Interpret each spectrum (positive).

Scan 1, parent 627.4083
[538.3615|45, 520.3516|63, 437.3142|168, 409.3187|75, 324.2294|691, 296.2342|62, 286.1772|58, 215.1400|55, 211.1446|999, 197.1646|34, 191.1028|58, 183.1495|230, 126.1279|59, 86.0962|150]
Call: Likely formula C30H54N6O8 ([M+H]+, ion C30H55N6O8+). It comes off at 5.5 min.
Annotated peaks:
86.0962 = C5H12N+
126.1279 = C8H16N+
183.1495 = C10H19N2O+
191.1028 = C7H15N2O4+
211.1446 = C11H19N2O2+
215.1400 = C10H19N2O3+
286.1772 = C13H24N3O4+
296.2342 = C16H30N3O2+

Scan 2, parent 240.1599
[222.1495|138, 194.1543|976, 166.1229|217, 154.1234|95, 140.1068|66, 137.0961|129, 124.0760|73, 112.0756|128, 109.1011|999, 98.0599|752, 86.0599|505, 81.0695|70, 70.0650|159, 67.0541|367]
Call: Likely formula C13H21NO3 ([M+H]+, ion C13H22NO3+). It comes off at 6.4 min.
Annotated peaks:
67.0541 = C5H7+
70.0650 = C4H8N+
81.0695 = C6H9+
86.0599 = C4H8NO+
98.0599 = C5H8NO+
109.1011 = C8H13+
112.0756 = C6H10NO+
124.0760 = C7H10NO+
137.0961 = C9H13O+
140.1068 = C8H14NO+
154.1234 = C9H16NO+ (loss of C4H6O2)
166.1229 = C10H16NO+ (loss of C3H6O2)
194.1543 = C12H20NO+ (loss of CH2O2)
222.1495 = C13H20NO2+ (loss of H2O)

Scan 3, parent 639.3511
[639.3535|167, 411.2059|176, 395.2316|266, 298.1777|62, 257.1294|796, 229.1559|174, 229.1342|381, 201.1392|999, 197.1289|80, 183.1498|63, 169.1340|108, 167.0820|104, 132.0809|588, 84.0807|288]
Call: Likely formula C33H46N6O7 ([M+H]+, ion C33H47N6O7+). It comes off at 5.2 min.
Annotated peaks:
84.0807 = C5H10N+
132.0809 = C9H10N+
167.0820 = C8H11N2O2+
169.1340 = C9H17N2O+
183.1498 = C10H19N2O+
197.1289 = C10H17N2O2+
201.1392 = C13H17N2+
229.1342 = C14H17N2O+
257.1294 = C15H17N2O2+
411.2059 = C24H29NO5+•
639.3535 = C33H47N6O7+ precursor

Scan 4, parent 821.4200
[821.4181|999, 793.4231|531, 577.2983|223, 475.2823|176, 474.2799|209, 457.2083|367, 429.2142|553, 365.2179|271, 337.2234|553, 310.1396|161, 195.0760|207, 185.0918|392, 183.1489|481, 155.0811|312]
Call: Likely formula C41H56N8O10 ([M+H]+, ion C41H57N8O10+). It comes off at 6.5 min.
Annotated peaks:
155.0811 = C7H11N2O2+
183.1489 = C10H19N2O+
185.0918 = C8H13N2O3+
195.0760 = C9H11N2O3+
310.1396 = C14H20N3O5+
793.4231 = C40H57N8O9+ (loss of CO)
821.4181 = C41H57N8O10+ precursor

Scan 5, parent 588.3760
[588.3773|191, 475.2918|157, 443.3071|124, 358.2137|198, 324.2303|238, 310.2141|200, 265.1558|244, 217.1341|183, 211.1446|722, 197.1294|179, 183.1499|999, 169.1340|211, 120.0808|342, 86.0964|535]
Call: Likely formula C31H49N5O6 ([M+H]+, ion C31H50N5O6+). It comes off at 5.8 min.
Annotated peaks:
86.0964 = C5H12N+
120.0808 = C8H10N+
169.1340 = C9H17N2O+
183.1499 = C10H19N2O+
197.1294 = C10H17N2O2+
211.1446 = C11H19N2O2+
217.1341 = C13H17N2O+
265.1558 = C14H21N2O3+
358.2137 = C20H28N3O3+
443.3071 = C30H39N2O+
475.2918 = C25H39N4O5+
588.3773 = C31H50N5O6+ precursor

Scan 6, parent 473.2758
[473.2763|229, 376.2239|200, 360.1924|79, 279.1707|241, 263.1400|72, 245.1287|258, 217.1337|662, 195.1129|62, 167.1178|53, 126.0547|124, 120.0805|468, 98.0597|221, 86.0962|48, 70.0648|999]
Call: Likely formula C25H36N4O5 ([M+H]+, ion C25H37N4O5+). Likely class: Polypeptides. It comes off at 5.3 min.
Annotated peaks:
70.0648 = C4H8N+
86.0962 = C5H12N+
98.0597 = C5H8NO+
120.0805 = C8H10N+
126.0547 = C6H8NO2+
167.1178 = C9H15N2O+
195.1129 = C10H15N2O2+
217.1337 = C13H17N2O+
245.1287 = C14H17N2O2+
263.1400 = C14H19N2O3+
279.1707 = C15H23N2O3+
360.1924 = C19H26N3O4+
376.2239 = C20H30N3O4+ (loss of C5H7NO)
473.2763 = C25H37N4O5+ precursor
Chance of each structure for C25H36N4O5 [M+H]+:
CC(C)CC(NC(=O)C(Cc1ccccc1)NC(=O)C1CCCN1C(=O)C1CCCN1)C(=O)O (in silico): 16%
CCC(C)C(NC(=O)C(Cc1ccccc1)NC(=O)C1CCCN1C(=O)C1CCCN1)C(=O)O (in silico): 7%
other: 77%

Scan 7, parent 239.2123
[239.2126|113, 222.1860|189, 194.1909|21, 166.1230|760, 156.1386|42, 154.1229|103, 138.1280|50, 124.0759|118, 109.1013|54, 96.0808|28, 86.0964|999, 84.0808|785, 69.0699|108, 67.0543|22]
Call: The ion is C14H27N2O+. It comes off at 5.0 min.
Annotated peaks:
69.0699 = C5H9+
84.0808 = C5H10N+
86.0964 = C5H12N+
109.1013 = C8H13+
124.0759 = C7H10NO+
138.1280 = C9H16N+
154.1229 = C9H16NO+ (loss of C5H11N)
156.1386 = C9H18NO+ (loss of C5H9N)
166.1230 = C10H16NO+ (loss of C4H11N)
222.1860 = C14H24NO+ (loss of NH3)
239.2126 = C14H27N2O+ precursor

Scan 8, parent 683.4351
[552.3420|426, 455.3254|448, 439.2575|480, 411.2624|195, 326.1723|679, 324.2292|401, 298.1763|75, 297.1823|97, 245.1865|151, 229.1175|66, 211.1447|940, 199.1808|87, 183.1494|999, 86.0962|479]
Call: Likely formula C33H58N6O9 ([M+H]+, ion C33H59N6O9+). It comes off at 5.7 min.
Annotated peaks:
86.0962 = C5H12N+
183.1494 = C10H19N2O+
199.1808 = C11H23N2O+
211.1447 = C11H19N2O2+
229.1175 = C10H17N2O4+
245.1865 = C12H25N2O3+
298.1763 = C14H24N3O4+
324.2292 = C17H30N3O3+
411.2624 = C22H37NO6+•
439.2575 = C23H37NO7+•

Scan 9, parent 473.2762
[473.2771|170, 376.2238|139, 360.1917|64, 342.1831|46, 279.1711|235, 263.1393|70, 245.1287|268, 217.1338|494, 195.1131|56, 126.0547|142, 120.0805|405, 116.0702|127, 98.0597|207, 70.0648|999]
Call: Likely formula C25H36N4O5 ([M+H]+, ion C25H37N4O5+). It comes off at 6.2 min.
Annotated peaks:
70.0648 = C4H8N+
98.0597 = C5H8NO+
116.0702 = C5H10NO2+
120.0805 = C8H10N+
126.0547 = C6H8NO2+
195.1131 = C10H15N2O2+
217.1338 = C13H17N2O+
245.1287 = C14H17N2O2+
263.1393 = C14H19N2O3+
279.1711 = C15H23N2O3+
360.1917 = C19H26N3O4+
376.2238 = C20H30N3O4+ (loss of C5H7NO)
473.2771 = C25H37N4O5+ precursor
Chance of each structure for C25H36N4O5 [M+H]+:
CC(C)CC(NC(=O)C(Cc1ccccc1)NC(=O)C1CCCN1C(=O)C1CCCN1)C(=O)O (in silico): 16%
CCC(C)C(NC(=O)C(Cc1ccccc1)NC(=O)C1CCCN1C(=O)C1CCCN1)C(=O)O (in silico): 7%
other: 77%

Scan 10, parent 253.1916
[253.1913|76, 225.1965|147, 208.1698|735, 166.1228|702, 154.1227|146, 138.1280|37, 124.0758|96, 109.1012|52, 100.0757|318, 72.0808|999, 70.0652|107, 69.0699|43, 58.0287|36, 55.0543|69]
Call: The ion is C14H25N2O2+. It comes off at 6.1 min.
Annotated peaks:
55.0543 = C4H7+
69.0699 = C5H9+
70.0652 = C4H8N+
72.0808 = C4H10N+
100.0757 = C5H10NO+
109.1012 = C8H13+
124.0758 = C7H10NO+
154.1227 = C9H16NO+ (loss of C5H9NO)
166.1228 = C10H16NO+ (loss of C4H9NO)
208.1698 = C13H22NO+ (loss of CH3NO)
225.1965 = C13H25N2O+ (loss of CO)
253.1913 = C14H25N2O2+ precursor

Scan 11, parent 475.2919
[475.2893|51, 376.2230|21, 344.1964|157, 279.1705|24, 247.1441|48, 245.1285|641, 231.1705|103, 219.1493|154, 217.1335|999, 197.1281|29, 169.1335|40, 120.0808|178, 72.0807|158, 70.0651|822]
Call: Likely formula C25H38N4O5 ([M+H]+, ion C25H39N4O5+). Likely class: Polypeptides. It comes off at 5.2 min.
Annotated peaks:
70.0651 = C4H8N+
72.0807 = C4H10N+
120.0808 = C8H10N+
217.1335 = C13H17N2O+
219.1493 = C13H19N2O+
231.1705 = C11H23N2O3+
245.1285 = C14H17N2O2+
247.1441 = C14H19N2O2+
344.1964 = C19H26N3O3+
475.2893 = C25H39N4O5+ precursor

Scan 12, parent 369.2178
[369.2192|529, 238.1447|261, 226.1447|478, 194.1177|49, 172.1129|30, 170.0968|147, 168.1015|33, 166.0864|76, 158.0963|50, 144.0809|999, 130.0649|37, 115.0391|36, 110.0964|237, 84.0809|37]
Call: C22H28N2O3, [M+H]+: Hirsutine or an isomer (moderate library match). O(C)C(=O)C(=COC)C1CC2c3[nH]c4ccccc4c3CCN2CC1CC. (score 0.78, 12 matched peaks). It comes off at 6.0 min.
Annotated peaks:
110.0964 = C7H12N+
130.0649 = C9H8N+
144.0809 = C10H10N+
158.0963 = C11H12N+
166.0864 = C9H12NO2+
168.1015 = C9H14NO2+
170.0968 = C12H12N+
172.1129 = C12H14N+
194.1177 = C11H16NO2+
226.1447 = C12H20NO3+
238.1447 = C13H20NO3+
369.2192 = C22H29N2O3+ precursor

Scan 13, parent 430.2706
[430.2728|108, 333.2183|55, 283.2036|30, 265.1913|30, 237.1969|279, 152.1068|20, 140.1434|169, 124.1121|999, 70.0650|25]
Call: The ion is C24H36N3O4+. It comes off at 6.4 min.
Annotated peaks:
124.1121 = C8H14N+
140.1434 = C9H18N+
237.1969 = C14H25N2O+
333.2183 = C19H29N2O3+ (loss of C5H7NO)
430.2728 = C24H36N3O4+ precursor

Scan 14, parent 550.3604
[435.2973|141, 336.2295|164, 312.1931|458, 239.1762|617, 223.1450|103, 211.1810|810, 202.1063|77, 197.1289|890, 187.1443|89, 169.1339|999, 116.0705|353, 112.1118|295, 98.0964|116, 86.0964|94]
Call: Likely formula C28H47N5O6 ([M+H]+, ion C28H48N5O6+). Likely class: Carboxylic acids and derivatives. It comes off at 5.5 min.
Annotated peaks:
86.0964 = C5H12N+
98.0964 = C6H12N+
112.1118 = C7H14N+
116.0705 = C5H10NO2+
169.1339 = C9H17N2O+
187.1443 = C9H19N2O2+
197.1289 = C10H17N2O2+
211.1810 = C12H23N2O+
223.1450 = C12H19N2O2+
239.1762 = C13H23N2O2+
435.2973 = C23H39N4O4+

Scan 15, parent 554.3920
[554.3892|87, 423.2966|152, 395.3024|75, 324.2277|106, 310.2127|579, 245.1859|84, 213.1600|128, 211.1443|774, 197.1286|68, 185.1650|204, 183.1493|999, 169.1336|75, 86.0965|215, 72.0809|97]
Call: Likely formula C28H51N5O6 ([M+H]+, ion C28H52N5O6+). Likely class: Polypeptides. It comes off at 5.7 min.
Annotated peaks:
72.0809 = C4H10N+
86.0965 = C5H12N+
169.1336 = C9H17N2O+
183.1493 = C10H19N2O+
185.1650 = C10H21N2O+
197.1286 = C10H17N2O2+
211.1443 = C11H19N2O2+
213.1600 = C11H21N2O2+
245.1859 = C12H25N2O3+
310.2127 = C16H28N3O3+
324.2277 = C17H30N3O3+
395.3024 = C21H39N4O3+
423.2966 = C22H39N4O4+
554.3892 = C28H52N5O6+ precursor

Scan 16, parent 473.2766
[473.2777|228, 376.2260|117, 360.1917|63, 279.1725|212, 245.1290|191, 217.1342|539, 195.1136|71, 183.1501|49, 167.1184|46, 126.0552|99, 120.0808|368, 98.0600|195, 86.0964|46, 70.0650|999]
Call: Likely formula C25H36N4O5 ([M+H]+, ion C25H37N4O5+). Likely class: Polypeptides. It comes off at 6.1 min.
Annotated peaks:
70.0650 = C4H8N+
86.0964 = C5H12N+
98.0600 = C5H8NO+
120.0808 = C8H10N+
126.0552 = C6H8NO2+
167.1184 = C9H15N2O+
183.1501 = C10H19N2O+
195.1136 = C10H15N2O2+
217.1342 = C13H17N2O+
245.1290 = C14H17N2O2+
279.1725 = C18H21N3+•
360.1917 = C19H26N3O4+
473.2777 = C25H37N4O5+ precursor
Chance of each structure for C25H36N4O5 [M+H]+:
CC(C)CC(NC(=O)C(Cc1ccccc1)NC(=O)C1CCCN1C(=O)C1CCCN1)C(=O)O (in silico): 16%
CCC(C)C(NC(=O)C(Cc1ccccc1)NC(=O)C1CCCN1C(=O)C1CCCN1)C(=O)O (in silico): 7%
other: 77%

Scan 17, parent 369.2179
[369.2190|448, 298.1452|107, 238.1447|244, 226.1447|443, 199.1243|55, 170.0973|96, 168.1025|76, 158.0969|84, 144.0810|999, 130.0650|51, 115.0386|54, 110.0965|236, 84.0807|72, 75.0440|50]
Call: Tentative: Hirsutine (C22H28N2O3, [M+H]+), CCC1CN2CCc3c([nH]c4ccccc34)C2CC1C(=COC)C(=O)OC, or a close isomer. (Alkaloids and derivatives > Corynanthean-type alkaloids). It comes off at 6.4 min.
Annotated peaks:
75.0440 = C3H7O2+
84.0807 = C5H10N+
110.0965 = C7H12N+
115.0386 = C5H7O3+
130.0650 = C9H8N+
144.0810 = C10H10N+
158.0969 = C11H12N+
168.1025 = C9H14NO2+
170.0973 = C12H12N+
226.1447 = C12H20NO3+
238.1447 = C13H20NO3+
298.1452 = C18H20NO3+ (loss of C4H9N)
369.2190 = C22H29N2O3+ precursor

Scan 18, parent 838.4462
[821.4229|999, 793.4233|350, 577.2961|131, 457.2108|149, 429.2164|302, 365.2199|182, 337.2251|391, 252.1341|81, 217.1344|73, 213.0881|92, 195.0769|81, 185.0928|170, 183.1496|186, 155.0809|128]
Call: Likely formula C41H56N8O10 ([M+NH4]+, ion C41H60N9O10+). It comes off at 6.5 min.
Annotated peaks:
155.0809 = C7H11N2O2+
183.1496 = C10H19N2O+
185.0928 = C8H13N2O3+
195.0769 = C9H11N2O3+
213.0881 = C10H9N6+
217.1344 = C13H17N2O+
252.1341 = C12H18N3O3+
793.4233 = C40H57N8O9+ (loss of CH3NO)
821.4229 = C41H57N8O10+ (loss of NH3)

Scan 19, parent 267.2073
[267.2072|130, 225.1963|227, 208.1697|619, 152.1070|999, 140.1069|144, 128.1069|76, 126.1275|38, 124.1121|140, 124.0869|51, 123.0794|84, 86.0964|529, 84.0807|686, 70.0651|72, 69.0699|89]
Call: The ion is C15H27N2O2+. It comes off at 6.1 min.
Annotated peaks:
69.0699 = C5H9+
70.0651 = C4H8N+
84.0807 = C5H10N+
86.0964 = C5H12N+
124.1121 = C8H14N+
128.1069 = C7H14NO+
140.1069 = C8H14NO+
152.1070 = C9H14NO+
208.1697 = C13H22NO+ (loss of C2H5NO)
225.1963 = C13H25N2O+ (loss of C2H2O)
267.2072 = C15H27N2O2+ precursor

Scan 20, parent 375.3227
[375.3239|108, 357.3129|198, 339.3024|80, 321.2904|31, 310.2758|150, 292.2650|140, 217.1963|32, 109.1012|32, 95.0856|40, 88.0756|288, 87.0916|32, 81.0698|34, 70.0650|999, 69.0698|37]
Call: Likely formula C20H42N2O4 ([M+H]+, ion C20H43N2O4+). It comes off at 6.1 min.
Annotated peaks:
70.0650 = C4H8N+
88.0756 = C4H10NO+
357.3129 = C20H41N2O3+ (loss of H2O)
375.3239 = C20H43N2O4+ precursor

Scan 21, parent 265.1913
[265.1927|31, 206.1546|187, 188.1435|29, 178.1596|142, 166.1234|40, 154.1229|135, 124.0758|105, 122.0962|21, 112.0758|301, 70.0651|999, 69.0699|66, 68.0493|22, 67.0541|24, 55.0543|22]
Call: The ion is C15H25N2O2+. It comes off at 5.6 min.
Annotated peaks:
69.0699 = C5H9+
70.0651 = C4H8N+
112.0758 = C6H10NO+
124.0758 = C7H10NO+
154.1229 = C9H16NO+
166.1234 = C10H16NO+ (loss of C5H9NO)
178.1596 = C12H20N+ (loss of C3H5NO2)
206.1546 = C13H20NO+ (loss of C2H5NO)
265.1927 = C15H25N2O2+ precursor

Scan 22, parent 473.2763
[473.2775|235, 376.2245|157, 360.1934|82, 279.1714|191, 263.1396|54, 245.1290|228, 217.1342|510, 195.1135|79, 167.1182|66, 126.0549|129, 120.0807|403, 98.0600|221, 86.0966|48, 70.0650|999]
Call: Likely formula C25H36N4O5 ([M+H]+, ion C25H37N4O5+). It comes off at 6.2 min.
Annotated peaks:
70.0650 = C4H8N+
86.0966 = C5H12N+
98.0600 = C5H8NO+
120.0807 = C8H10N+
126.0549 = C6H8NO2+
167.1182 = C9H15N2O+
195.1135 = C10H15N2O2+
217.1342 = C13H17N2O+
245.1290 = C14H17N2O2+
263.1396 = C14H19N2O3+
279.1714 = C15H23N2O3+
473.2775 = C25H37N4O5+ precursor
Chance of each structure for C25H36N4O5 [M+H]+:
CC(C)CC(NC(=O)C(Cc1ccccc1)NC(=O)C1CCCN1C(=O)C1CCCN1)C(=O)O (in silico): 16%
CCC(C)C(NC(=O)C(Cc1ccccc1)NC(=O)C1CCCN1C(=O)C1CCCN1)C(=O)O (in silico): 7%
other: 77%

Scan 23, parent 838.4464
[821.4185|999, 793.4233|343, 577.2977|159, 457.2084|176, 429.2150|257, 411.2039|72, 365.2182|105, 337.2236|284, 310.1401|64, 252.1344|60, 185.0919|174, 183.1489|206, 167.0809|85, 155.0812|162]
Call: Likely formula C41H56N8O10 ([M+NH4]+, ion C41H60N9O10+). It comes off at 6.5 min.
Annotated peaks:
155.0812 = C7H11N2O2+
167.0809 = C8H11N2O2+
183.1489 = C10H19N2O+
185.0919 = C8H13N2O3+
252.1344 = C12H18N3O3+
793.4233 = C40H57N8O9+ (loss of CH3NO)
821.4185 = C41H57N8O10+ (loss of NH3)

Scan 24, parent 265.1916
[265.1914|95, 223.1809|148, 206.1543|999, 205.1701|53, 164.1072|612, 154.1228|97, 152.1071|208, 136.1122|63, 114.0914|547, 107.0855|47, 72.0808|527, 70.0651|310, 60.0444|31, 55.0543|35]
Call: The ion is C15H25N2O2+. It comes off at 5.4 min.
Annotated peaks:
70.0651 = C4H8N+
72.0808 = C4H10N+
107.0855 = C8H11+
114.0914 = C6H12NO+
136.1122 = C9H14N+
152.1071 = C9H14NO+
154.1228 = C9H16NO+
164.1072 = C10H14NO+
205.1701 = C13H21N2+ (loss of C2H4O2)
206.1543 = C13H20NO+ (loss of C2H5NO)
223.1809 = C13H23N2O+ (loss of C2H2O)
265.1914 = C15H25N2O2+ precursor

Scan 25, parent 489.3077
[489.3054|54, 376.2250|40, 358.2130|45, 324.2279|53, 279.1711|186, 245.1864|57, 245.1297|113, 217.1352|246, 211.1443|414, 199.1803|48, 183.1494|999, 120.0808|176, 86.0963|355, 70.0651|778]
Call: Likely formula C26H40N4O5 ([M+H]+, ion C26H41N4O5+). Likely class: Polypeptides. It comes off at 5.4 min.
Annotated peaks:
70.0651 = C4H8N+
86.0963 = C5H12N+
120.0808 = C8H10N+
183.1494 = C10H19N2O+
199.1803 = C11H23N2O+
211.1443 = C11H19N2O2+
245.1297 = C14H17N2O2+
245.1864 = C12H25N2O3+
279.1711 = C15H23N2O3+
324.2279 = C17H30N3O3+
358.2130 = C20H28N3O3+
489.3054 = C26H41N4O5+ precursor
Chance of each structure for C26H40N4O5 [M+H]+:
CCC(C)C(NC(=O)C(NC(=O)C1CCCN1C(=O)C(N)Cc1ccccc1)C(C)CC)C(=O)O (in silico): 8%
CCC(C)C(NC(=O)C1CCCN1C(=O)C(N)Cc1ccccc1)C(=O)NC(CC(C)C)C(=O)O (in silico): 4%
CCC(C)C(NC(=O)C(CC(C)C)NC(=O)C1CCCN1C(=O)C(N)Cc1ccccc1)C(=O)O (in silico): 3%
other: 85%

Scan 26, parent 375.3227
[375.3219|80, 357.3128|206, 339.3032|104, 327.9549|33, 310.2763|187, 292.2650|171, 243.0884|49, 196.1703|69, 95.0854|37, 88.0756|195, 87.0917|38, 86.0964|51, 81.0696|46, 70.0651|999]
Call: Likely formula C20H42N2O4 ([M+H]+, ion C20H43N2O4+). It comes off at 6.0 min.
Annotated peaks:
70.0651 = C4H8N+
81.0696 = C6H9+
86.0964 = C5H12N+
88.0756 = C4H10NO+
196.1703 = C12H22NO+
292.2650 = C19H34NO+ (loss of CH9NO3)
357.3128 = C20H41N2O3+ (loss of H2O)
375.3219 = C20H43N2O4+ precursor

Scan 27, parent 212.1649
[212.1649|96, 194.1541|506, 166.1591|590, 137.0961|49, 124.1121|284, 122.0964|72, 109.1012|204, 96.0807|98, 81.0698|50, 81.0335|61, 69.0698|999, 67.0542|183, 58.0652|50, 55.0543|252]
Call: The ion is C12H22NO2+. It comes off at 6.1 min.
Annotated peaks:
55.0543 = C4H7+
58.0652 = C3H8N+
67.0542 = C5H7+
69.0698 = C5H9+
81.0335 = C5H5O+
81.0698 = C6H9+
96.0807 = C6H10N+
109.1012 = C8H13+
122.0964 = C8H12N+ (loss of C4H10O2)
124.1121 = C8H14N+ (loss of C4H8O2)
137.0961 = C9H13O+ (loss of C3H9NO)
166.1591 = C11H20N+ (loss of CH2O2)
194.1541 = C12H20NO+ (loss of H2O)
212.1649 = C12H22NO2+ precursor

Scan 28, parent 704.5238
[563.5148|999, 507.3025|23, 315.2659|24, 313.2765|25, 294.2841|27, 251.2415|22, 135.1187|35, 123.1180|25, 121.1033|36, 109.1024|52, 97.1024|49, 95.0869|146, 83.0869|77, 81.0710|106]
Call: The ion is C38H75NO8P+. Likely class: Glycerophospholipids. It comes off at 5.6 min.
Annotated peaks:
563.5148 = C33H72O4P+

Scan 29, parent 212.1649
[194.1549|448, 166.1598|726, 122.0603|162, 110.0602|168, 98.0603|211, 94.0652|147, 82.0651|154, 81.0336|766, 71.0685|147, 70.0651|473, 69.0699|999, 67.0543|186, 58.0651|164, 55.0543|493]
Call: The ion is C12H22NO2+. It comes off at 6.4 min.
Annotated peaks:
55.0543 = C4H7+
58.0651 = C3H8N+
67.0543 = C5H7+
69.0699 = C5H9+
70.0651 = C4H8N+
81.0336 = C5H5O+
82.0651 = C5H8N+
94.0652 = C6H8N+
98.0603 = C5H8NO+
110.0602 = C6H8NO+
166.1598 = C11H20N+ (loss of CH2O2)
194.1549 = C12H20NO+ (loss of H2O)

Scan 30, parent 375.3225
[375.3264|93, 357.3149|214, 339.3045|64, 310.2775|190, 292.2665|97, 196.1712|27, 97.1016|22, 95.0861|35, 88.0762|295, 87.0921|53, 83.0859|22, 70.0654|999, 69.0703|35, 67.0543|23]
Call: Likely formula C20H42N2O4 ([M+H]+, ion C20H43N2O4+). It comes off at 6.3 min.
Annotated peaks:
70.0654 = C4H8N+
87.0921 = C4H11N2+
88.0762 = C4H10NO+

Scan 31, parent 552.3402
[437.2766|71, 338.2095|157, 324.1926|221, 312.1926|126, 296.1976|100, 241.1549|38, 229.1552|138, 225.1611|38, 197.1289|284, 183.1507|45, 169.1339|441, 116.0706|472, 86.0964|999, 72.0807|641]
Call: Likely formula C27H45N5O7 ([M+H]+, ion C27H46N5O7+). Likely class: Carboxylic acids and derivatives. It comes off at 5.8 min.
Annotated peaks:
72.0807 = C4H10N+
86.0964 = C5H12N+
116.0706 = C5H10NO2+
169.1339 = C9H17N2O+
197.1289 = C10H17N2O2+
229.1552 = C11H21N2O3+
296.1976 = C15H26N3O3+
312.1926 = C15H26N3O4+
324.1926 = C16H26N3O4+
338.2095 = C19H30O5+•
437.2766 = C22H37N4O5+

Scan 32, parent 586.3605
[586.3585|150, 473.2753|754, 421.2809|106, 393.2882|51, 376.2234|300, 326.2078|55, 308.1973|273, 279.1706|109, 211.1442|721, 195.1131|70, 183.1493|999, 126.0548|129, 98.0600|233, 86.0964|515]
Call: Likely formula C31H47N5O6 ([M+H]+, ion C31H48N5O6+). Likely class: Polypeptides. It comes off at 5.6 min.
Annotated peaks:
86.0964 = C5H12N+
98.0600 = C5H8NO+
126.0548 = C6H8NO2+
183.1493 = C10H19N2O+
195.1131 = C10H15N2O2+
211.1442 = C11H19N2O2+
279.1706 = C15H23N2O3+
308.1973 = C16H26N3O3+
326.2078 = C16H28N3O4+
376.2234 = C20H30N3O4+
421.2809 = C22H37N4O4+
473.2753 = C25H37N4O5+
586.3585 = C31H48N5O6+ precursor
Chance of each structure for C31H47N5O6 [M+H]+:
CCC(C)C(N)C(=O)N1CCCC1C(=O)N1CCCC1C(=O)NC(CC(C)C)C(=O)NC(Cc1ccccc1)C(=O)O (in silico): 8%
CC(C)CC(N)C(=O)N1CCCC1C(=O)N1CCCC1C(=O)NC(CC(C)C)C(=O)NC(Cc1ccccc1)C(=O)O (in silico): 5%
other: 87%

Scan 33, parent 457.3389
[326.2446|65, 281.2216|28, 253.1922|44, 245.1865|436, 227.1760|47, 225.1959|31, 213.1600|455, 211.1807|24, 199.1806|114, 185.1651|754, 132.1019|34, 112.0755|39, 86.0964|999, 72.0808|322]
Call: Likely formula C23H44N4O5 ([M+H]+, ion C23H45N4O5+). It comes off at 5.4 min.
Annotated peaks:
72.0808 = C4H10N+
86.0964 = C5H12N+
185.1651 = C10H21N2O+
199.1806 = C11H23N2O+
213.1600 = C11H21N2O2+
227.1760 = C12H23N2O2+
245.1865 = C12H25N2O3+
253.1922 = C14H25N2O2+
326.2446 = C17H32N3O3+

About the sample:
Organism or sample type: Burkholderia
Acquired on: Orbitrap ID-X
Study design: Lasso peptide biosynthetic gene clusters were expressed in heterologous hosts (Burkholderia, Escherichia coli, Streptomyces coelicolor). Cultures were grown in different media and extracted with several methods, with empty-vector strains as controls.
Medium: M20
Method: Orbitrap ID-X LC-MS/MS
Extract: butanol
Title: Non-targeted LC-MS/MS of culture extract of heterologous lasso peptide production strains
